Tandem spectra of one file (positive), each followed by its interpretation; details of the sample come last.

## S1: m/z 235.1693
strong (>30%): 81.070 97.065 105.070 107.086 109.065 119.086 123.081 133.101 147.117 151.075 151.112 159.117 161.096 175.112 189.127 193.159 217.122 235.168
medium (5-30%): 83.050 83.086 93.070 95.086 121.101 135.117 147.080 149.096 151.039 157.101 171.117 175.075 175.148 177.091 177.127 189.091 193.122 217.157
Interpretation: Composition C15H23O2+; not identified further. Estimated probability 1.00. RT = 412 s.
Assigned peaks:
- 235.168 precursor
- 193.159 C13H21O+
- 193.122 C12H17O2+
- 189.127 C13H17O+
- 177.127 C12H17O+
- 177.091 C11H13O2+
- 175.148 C13H19+
- 175.112 C12H15O+
- 171.117 C13H15+
- 161.096 C11H13O+
- 159.117 C12H15+
- 157.101 C12H13+
- 151.112 C10H15O+
- 151.075 C9H11O2+
- 147.117 C11H15+
- 147.080 C10H11O+
- 135.117 C10H15+
- 119.086 C9H11+
- 109.065 C7H9O+
- 107.086 C8H11+
- 105.070 C8H9+
- 97.065 C6H9O+
- 95.086 C7H11+
- 93.070 C7H9+
- 83.086 C6H11+
- 83.050 C5H7O+
- 81.070 C6H9+

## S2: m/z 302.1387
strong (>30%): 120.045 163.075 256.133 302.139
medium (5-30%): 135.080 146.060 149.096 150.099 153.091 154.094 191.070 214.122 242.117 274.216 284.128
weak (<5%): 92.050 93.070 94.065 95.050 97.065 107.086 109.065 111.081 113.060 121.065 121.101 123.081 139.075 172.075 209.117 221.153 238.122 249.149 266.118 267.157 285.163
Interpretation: Ion C17H20NO4+, likely [M+H]+ of C17H19NO4; structure open. Estimated probability 0.86. RT = 412 s.
Assigned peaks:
- 302.139 precursor
- 284.128 C17H18NO3+
- 256.133 C16H18NO2+
- 242.117 C15H16NO2+
- 238.122 C16H16NO+
- 214.122 C14H16NO+
- 191.070 C11H11O3+
- 163.075 C10H11O2+
- 153.091 C9H13O2+
- 146.060 C9H8NO+
- 121.065 C8H9O+
- 120.045 C7H6NO+
- 111.081 C7H11O+
- 107.086 C8H11+
- 94.065 C6H8N+

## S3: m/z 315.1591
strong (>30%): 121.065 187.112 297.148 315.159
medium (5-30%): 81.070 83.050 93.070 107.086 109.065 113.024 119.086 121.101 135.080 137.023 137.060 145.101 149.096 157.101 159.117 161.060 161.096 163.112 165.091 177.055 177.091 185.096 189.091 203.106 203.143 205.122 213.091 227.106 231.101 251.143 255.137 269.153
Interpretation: Composition C19H23O4+; not identified further. Estimated probability 1.00. RT = 413 s.
Assigned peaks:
- 315.159 precursor
- 297.148 C19H21O3+
- 269.153 C18H21O2+
- 255.137 C17H19O2+
- 251.143 C18H19O+
- 231.101 C14H15O3+
- 227.106 C15H15O2+
- 213.091 C14H13O2+
- 205.122 C13H17O2+
- 203.143 C14H19O+
- 203.106 C13H15O2+
- 189.091 C12H13O2+
- 187.112 C13H15O+
- 185.096 C13H13O+
- 177.091 C11H13O2+
- 177.055 C10H9O3+
- 165.091 C10H13O2+
- 163.112 C11H15O+
- 161.096 C11H13O+
- 161.060 C10H9O2+
- 159.117 C12H15+
- 157.101 C12H13+
- 137.060 C8H9O2+
- 137.023 C7H5O3+
- 121.065 C8H9O+
- 119.086 C9H11+
- 113.024 C5H5O3+
- 109.065 C7H9O+
- 107.086 C8H11+
- 93.070 C7H9+
- 83.050 C5H7O+
- 81.070 C6H9+

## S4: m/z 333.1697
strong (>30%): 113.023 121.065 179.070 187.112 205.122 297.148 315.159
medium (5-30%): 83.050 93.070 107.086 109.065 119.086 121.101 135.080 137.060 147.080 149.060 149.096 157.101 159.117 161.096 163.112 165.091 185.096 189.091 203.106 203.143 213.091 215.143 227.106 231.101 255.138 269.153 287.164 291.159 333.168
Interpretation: Composition C19H25O5+; not identified further. Estimated probability 1.00. RT = 413 s.
Assigned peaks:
- 333.168 precursor
- 315.159 C19H23O4+
- 297.148 C19H21O3+
- 291.159 C17H23O4+
- 287.164 C18H23O3+
- 269.153 C18H21O2+
- 255.138 C17H19O2+
- 231.101 C14H15O3+
- 227.106 C15H15O2+
- 215.143 C15H19O+
- 213.091 C14H13O2+
- 205.122 C13H17O2+
- 203.143 C14H19O+
- 203.106 C13H15O2+
- 189.091 C12H13O2+
- 187.112 C13H15O+
- 185.096 C13H13O+
- 179.070 C10H11O3+
- 165.091 C10H13O2+
- 163.112 C11H15O+
- 161.096 C11H13O+
- 159.117 C12H15+
- 157.101 C12H13+
- 149.060 C9H9O2+
- 147.080 C10H11O+
- 137.060 C8H9O2+
- 121.065 C8H9O+
- 119.086 C9H11+
- 113.023 C5H5O3+
- 109.065 C7H9O+
- 107.086 C8H11+
- 93.070 C7H9+
- 83.050 C5H7O+

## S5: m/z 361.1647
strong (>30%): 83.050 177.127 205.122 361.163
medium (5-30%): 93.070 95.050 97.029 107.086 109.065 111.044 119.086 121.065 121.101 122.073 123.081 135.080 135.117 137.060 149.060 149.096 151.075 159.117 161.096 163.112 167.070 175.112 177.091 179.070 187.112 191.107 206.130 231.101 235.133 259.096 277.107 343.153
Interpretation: Ion C20H25O6+, likely [M+H]+ of C20H24O6; structure open. Estimated probability 0.86. RT = 414 s.
Assigned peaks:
- 361.163 precursor
- 343.153 C20H23O5+
- 277.107 C15H17O5+
- 259.096 C15H15O4+
- 235.133 C14H19O3+
- 231.101 C14H15O3+
- 206.130 C13H18O2+•
- 205.122 C13H17O2+
- 191.107 C12H15O2+
- 187.112 C13H15O+
- 179.070 C10H11O3+
- 177.127 C12H17O+
- 177.091 C11H13O2+
- 175.112 C12H15O+
- 167.070 C9H11O3+
- 163.112 C11H15O+
- 161.096 C11H13O+
- 159.117 C12H15+
- 151.075 C9H11O2+
- 149.060 C9H9O2+
- 137.060 C8H9O2+
- 135.117 C10H15+
- 122.073 C8H10O+•
- 121.065 C8H9O+
- 119.086 C9H11+
- 111.044 C6H7O2+
- 109.065 C7H9O+
- 107.086 C8H11+
- 97.029 C5H5O2+
- 95.050 C6H7O+
- 93.070 C7H9+
- 83.050 C5H7O+

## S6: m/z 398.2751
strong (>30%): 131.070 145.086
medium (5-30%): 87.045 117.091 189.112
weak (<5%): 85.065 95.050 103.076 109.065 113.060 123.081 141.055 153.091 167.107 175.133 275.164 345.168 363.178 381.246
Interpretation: Ion C18H40NO8+, likely [M+NH4]+ of C18H36O8; structure open. Estimated probability 0.94. RT = 414 s.
Assigned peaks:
- 189.112 C9H17O4+
- 131.070 C6H11O3+
- 117.091 C6H13O2+
- 103.076 C5H11O2+
- 95.050 C6H7O+
- 87.045 C4H7O2+

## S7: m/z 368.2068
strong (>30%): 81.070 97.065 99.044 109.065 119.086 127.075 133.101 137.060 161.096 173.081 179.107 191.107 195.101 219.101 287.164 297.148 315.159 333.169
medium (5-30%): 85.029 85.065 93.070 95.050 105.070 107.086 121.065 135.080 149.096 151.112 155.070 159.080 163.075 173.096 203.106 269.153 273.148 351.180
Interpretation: Ion C19H30NO6+, likely [M+NH4]+ of C19H26O6; structure open. Estimated probability 1.00. RT = 415 s.
Assigned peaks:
- 351.180 C19H27O6+
- 333.169 C19H25O5+
- 315.159 C19H23O4+
- 297.148 C19H21O3+
- 287.164 C18H23O3+
- 273.148 C17H21O3+
- 269.153 C18H21O2+
- 219.101 C13H15O3+
- 203.106 C13H15O2+
- 195.101 C11H15O3+
- 191.107 C12H15O2+
- 179.107 C11H15O2+
- 173.096 C12H13O+
- 173.081 C8H13O4+
- 163.075 C10H11O2+
- 161.096 C11H13O+
- 159.080 C11H11O+
- 155.070 C8H11O3+
- 151.112 C10H15O+
- 137.060 C8H9O2+
- 127.075 C7H11O2+
- 121.065 C8H9O+
- 119.086 C9H11+
- 109.065 C7H9O+
- 107.086 C8H11+
- 105.070 C8H9+
- 99.044 C5H7O2+
- 97.065 C6H9O+
- 95.050 C6H7O+
- 93.070 C7H9+
- 85.065 C5H9O+
- 85.029 C4H5O2+
- 81.070 C6H9+

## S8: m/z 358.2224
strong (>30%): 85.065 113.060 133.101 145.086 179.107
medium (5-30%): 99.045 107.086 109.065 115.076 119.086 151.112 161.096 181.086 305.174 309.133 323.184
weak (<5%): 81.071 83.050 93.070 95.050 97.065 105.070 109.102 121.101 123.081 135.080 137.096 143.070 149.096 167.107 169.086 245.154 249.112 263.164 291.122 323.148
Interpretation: Ion C18H32NO6+, likely [M+NH4]+ of C18H28O6; structure open. Estimated probability 0.94. RT = 416 s.
Assigned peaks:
- 305.174 C18H25O4+
- 181.086 C10H13O3+
- 179.107 C11H15O2+
- 169.086 C9H13O3+
- 161.096 C11H13O+
- 151.112 C10H15O+
- 119.086 C9H11+
- 115.076 C6H11O2+
- 113.060 C6H9O2+
- 109.102 C8H13+
- 109.065 C7H9O+
- 107.086 C8H11+
- 105.070 C8H9+
- 99.045 C5H7O2+
- 93.070 C7H9+
- 85.065 C5H9O+
- 83.050 C5H7O+
- 81.071 C6H9+
Possible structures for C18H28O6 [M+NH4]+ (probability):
- COCC=C(C)CC1COC2C(OC(=O)C(C)=CCOC)COC12, p=15%
- [2-(5-oxohexanoyloxy)cyclohexyl] 5-oxohexanoate, CC(=O)CCCC(=O)OC1CCCCC1OC(=O)CCCC(C)=O, p=5%
- [3-(5-oxohexanoyloxy)cyclohexyl] 5-oxohexanoate, CC(=O)CCCC(=O)OC1CCCC(OC(=O)CCCC(C)=O)C1, p=5%
- CC=C(C)C1CC=C(C)C(O)C(O)C(=O)CC(OC)C(C)C(=O)O1, p=4%
- COC12CC(O)CC(O1)C(C)(C)C(=O)C=C(C)CCOC(=O)C2C, p=3%
- not listed, p=68%

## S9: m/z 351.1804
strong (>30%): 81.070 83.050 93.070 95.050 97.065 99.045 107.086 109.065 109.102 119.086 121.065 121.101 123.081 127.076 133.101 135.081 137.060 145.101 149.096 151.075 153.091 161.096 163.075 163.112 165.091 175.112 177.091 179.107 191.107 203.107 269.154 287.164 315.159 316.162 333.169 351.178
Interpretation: No confident match or formula. RT = 417 s

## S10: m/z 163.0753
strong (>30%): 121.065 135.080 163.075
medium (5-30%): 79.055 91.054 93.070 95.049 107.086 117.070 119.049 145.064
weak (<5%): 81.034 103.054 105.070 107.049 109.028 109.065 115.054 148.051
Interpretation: Composition C10H11O2+; not identified further. Estimated probability 1.00. RT = 419 s.
Assigned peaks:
- 163.075 precursor
- 145.064 C10H9O+
- 121.065 C8H9O+
- 119.049 C8H7O+
- 117.070 C9H9+
- 115.054 C9H7+
- 109.065 C7H9O+
- 109.028 C6H5O2+
- 107.086 C8H11+
- 107.049 C7H7O+
- 105.070 C8H9+
- 103.054 C8H7+
- 95.049 C6H7O+
- 93.070 C7H9+
- 91.054 C7H7+
- 79.055 C6H7+

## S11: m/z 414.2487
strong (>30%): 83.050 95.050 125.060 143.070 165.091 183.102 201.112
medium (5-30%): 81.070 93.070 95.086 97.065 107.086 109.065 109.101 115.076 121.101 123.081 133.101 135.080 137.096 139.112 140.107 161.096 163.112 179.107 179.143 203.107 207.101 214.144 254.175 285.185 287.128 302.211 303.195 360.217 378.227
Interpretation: Composition C21H36NO7+; not identified further. Estimated probability 1.00. RT = 419 s.
Assigned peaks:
- 378.227 C21H32NO5+
- 360.217 C21H30NO4+
- 303.195 C19H27O3+
- 302.211 C19H28NO2+
- 285.185 C19H25O2+
- 254.175 C14H24NO3+
- 214.144 C11H20NO3+
- 207.101 C12H15O3+
- 203.107 C13H15O2+
- 201.112 C10H17O4+
- 183.102 C10H15O3+
- 179.143 C12H19O+
- 179.107 C11H15O2+
- 165.091 C10H13O2+
- 163.112 C11H15O+
- 161.096 C11H13O+
- 143.070 C7H11O3+
- 140.107 C8H14NO+
- 139.112 C9H15O+
- 137.096 C9H13O+
- 125.060 C7H9O2+
- 115.076 C6H11O2+
- 109.101 C8H13+
- 109.065 C7H9O+
- 107.086 C8H11+
- 97.065 C6H9O+
- 95.086 C7H11+
- 95.050 C6H7O+
- 93.070 C7H9+
- 83.050 C5H7O+
- 81.070 C6H9+

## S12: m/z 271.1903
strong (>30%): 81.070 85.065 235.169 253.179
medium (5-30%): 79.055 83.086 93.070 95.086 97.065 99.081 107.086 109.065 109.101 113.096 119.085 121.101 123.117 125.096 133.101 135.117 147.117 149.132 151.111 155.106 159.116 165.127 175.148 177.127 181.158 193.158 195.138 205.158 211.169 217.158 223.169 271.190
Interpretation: Ion C15H27O4+, likely [M+H]+ of C15H26O4; structure open. Estimated probability 0.94. RT = 419 s.
Assigned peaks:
- 271.190 precursor
- 253.179 C15H25O3+
- 235.169 C15H23O2+
- 223.169 C14H23O2+
- 217.158 C15H21O+
- 211.169 C13H23O2+
- 205.158 C14H21O+
- 195.138 C12H19O2+
- 193.158 C13H21O+
- 181.158 C12H21O+
- 177.127 C12H17O+
- 175.148 C13H19+
- 165.127 C11H17O+
- 159.116 C12H15+
- 155.106 C9H15O2+
- 151.111 C10H15O+
- 149.132 C11H17+
- 147.117 C11H15+
- 135.117 C10H15+
- 125.096 C8H13O+
- 123.117 C9H15+
- 119.085 C9H11+
- 113.096 C7H13O+
- 109.101 C8H13+
- 109.065 C7H9O+
- 107.086 C8H11+
- 99.081 C6H11O+
- 97.065 C6H9O+
- 95.086 C7H11+
- 93.070 C7H9+
- 85.065 C5H9O+
- 83.086 C6H11+
- 81.070 C6H9+
- 79.055 C6H7+

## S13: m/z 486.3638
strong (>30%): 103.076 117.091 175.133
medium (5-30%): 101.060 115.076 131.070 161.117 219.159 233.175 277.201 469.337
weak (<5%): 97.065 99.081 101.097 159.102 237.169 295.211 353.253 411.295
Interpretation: Ion C23H52NO9+, likely [M+NH4]+ of C23H48O9; structure open. Estimated probability 0.99. RT = 420 s.
Assigned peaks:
- 469.337 C23H49O9+
- 295.211 C14H31O6+
- 233.175 C12H25O4+
- 219.159 C11H23O4+
- 175.133 C9H19O3+
- 161.117 C8H17O3+
- 131.070 C6H11O3+
- 117.091 C6H13O2+
- 115.076 C6H11O2+
- 103.076 C5H11O2+
- 101.097 C6H13O+
- 101.060 C5H9O2+
- 99.081 C6H11O+

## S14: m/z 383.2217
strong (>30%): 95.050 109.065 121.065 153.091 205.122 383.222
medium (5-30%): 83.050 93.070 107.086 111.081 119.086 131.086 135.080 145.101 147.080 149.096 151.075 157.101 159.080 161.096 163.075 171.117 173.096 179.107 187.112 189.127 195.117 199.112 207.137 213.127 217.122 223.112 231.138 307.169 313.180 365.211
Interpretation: Composition C24H31O4+; not identified further. Estimated probability 1.00. RT = 420 s.
Assigned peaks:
- 383.222 precursor
- 365.211 C24H29O3+
- 313.180 C20H25O3+
- 307.169 C21H23O2+
- 231.138 C15H19O2+
- 223.112 C16H15O+
- 217.122 C14H17O2+
- 213.127 C15H17O+
- 207.137 C13H19O2+
- 205.122 C13H17O2+
- 199.112 C14H15O+
- 195.117 C15H15+
- 189.127 C13H17O+
- 187.112 C13H15O+
- 179.107 C11H15O2+
- 173.096 C12H13O+
- 171.117 C13H15+
- 163.075 C10H11O2+
- 161.096 C11H13O+
- 159.080 C11H11O+
- 157.101 C12H13+
- 153.091 C9H13O2+
- 151.075 C9H11O2+
- 147.080 C10H11O+
- 131.086 C10H11+
- 121.065 C8H9O+
- 119.086 C9H11+
- 111.081 C7H11O+
- 109.065 C7H9O+
- 107.086 C8H11+
- 95.050 C6H7O+
- 93.070 C7H9+
- 83.050 C5H7O+

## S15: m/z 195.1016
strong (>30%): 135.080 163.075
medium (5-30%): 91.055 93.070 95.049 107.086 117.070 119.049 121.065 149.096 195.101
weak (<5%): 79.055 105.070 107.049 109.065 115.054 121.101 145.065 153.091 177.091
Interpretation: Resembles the [M+H-H2O]+ spectrum of Vanylglycol (COc1cc(C(O)CO)ccc1O, m/z 167.0703); the precursor differs by +C2H4. Ion formula C11H15O3+. Treat the relationship as a lead only. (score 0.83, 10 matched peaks). RT = 421 s.
Assigned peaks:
- 195.101 precursor
- 177.091 C11H13O2+
- 163.075 C10H11O2+
- 153.091 C9H13O2+
- 121.065 C8H9O+
- 107.086 C8H11+
- 107.049 C7H7O+
- 95.049 C6H7O+
- 91.055 C7H7+
- 79.055 C6H7+

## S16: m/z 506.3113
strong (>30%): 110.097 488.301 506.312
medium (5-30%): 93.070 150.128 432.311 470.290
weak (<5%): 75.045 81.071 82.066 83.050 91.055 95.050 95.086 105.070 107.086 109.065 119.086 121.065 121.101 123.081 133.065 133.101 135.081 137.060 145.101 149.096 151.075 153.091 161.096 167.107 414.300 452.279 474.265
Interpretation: Best ion formula, uncertain: C28H44NO7+. Estimated probability 0.86. RT = 421 s.
Assigned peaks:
- 506.312 precursor
- 488.301 C28H42NO6+
- 470.290 C28H40NO5+
- 432.311 C26H42NO4+
- 414.300 C26H40NO3+
- 150.128 C10H16N+
- 121.065 C8H9O+
- 110.097 C7H12N+
- 95.050 C6H7O+
- 93.070 C7H9+
- 81.071 C6H9+

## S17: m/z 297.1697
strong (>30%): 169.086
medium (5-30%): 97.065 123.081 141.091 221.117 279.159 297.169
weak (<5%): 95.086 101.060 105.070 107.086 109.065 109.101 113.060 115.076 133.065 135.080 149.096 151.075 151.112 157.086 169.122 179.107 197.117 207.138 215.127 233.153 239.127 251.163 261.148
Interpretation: Composition C16H25O5+; not identified further. Estimated probability 1.00. RT = 422 s.
Assigned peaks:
- 297.169 precursor
- 279.159 C16H23O4+
- 239.127 C13H19O4+
- 221.117 C13H17O3+
- 169.086 C9H13O3+
- 141.091 C8H13O2+
- 107.086 C8H11+
- 97.065 C6H9O+
- 95.086 C7H11+
Possible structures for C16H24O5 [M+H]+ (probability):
- CCC1C(=O)OC2OC3(C)CCC4C(C)CCC1C24OO3, p=10%
- CC1CCC2C(C)(C)C(=O)OC3OC4(C)CCC1C32OO4, p=3%
- not listed, p=87%

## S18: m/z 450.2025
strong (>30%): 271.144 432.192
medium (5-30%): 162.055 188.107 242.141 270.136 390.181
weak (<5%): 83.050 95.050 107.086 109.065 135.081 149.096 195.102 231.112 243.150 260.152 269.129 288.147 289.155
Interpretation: Ion C25H28N3O5+, likely [M+H]+ of C25H27N3O5; structure open. Estimated probability 0.83. RT = 422 s.
Assigned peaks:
- 432.192 C25H26N3O4+
- 390.181 C23H24N3O3+
- 271.144 C16H19N2O2+
- 270.136 C16H18N2O2+•
- 188.107 C12H14NO+
- 162.055 C9H8NO2+

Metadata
Study organism: Bacillariophyta
Mass spectrometer: Q Exactive
Study design: The design appears to include several culture groups (coded 1, 2 and C) with blanks and a pooled QC.
Preparation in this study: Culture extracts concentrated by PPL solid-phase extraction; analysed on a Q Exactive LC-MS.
Sample metadata: extract: PPL solid-phase extraction
Title: Non-targeted metabolomics of diatom culture extracts
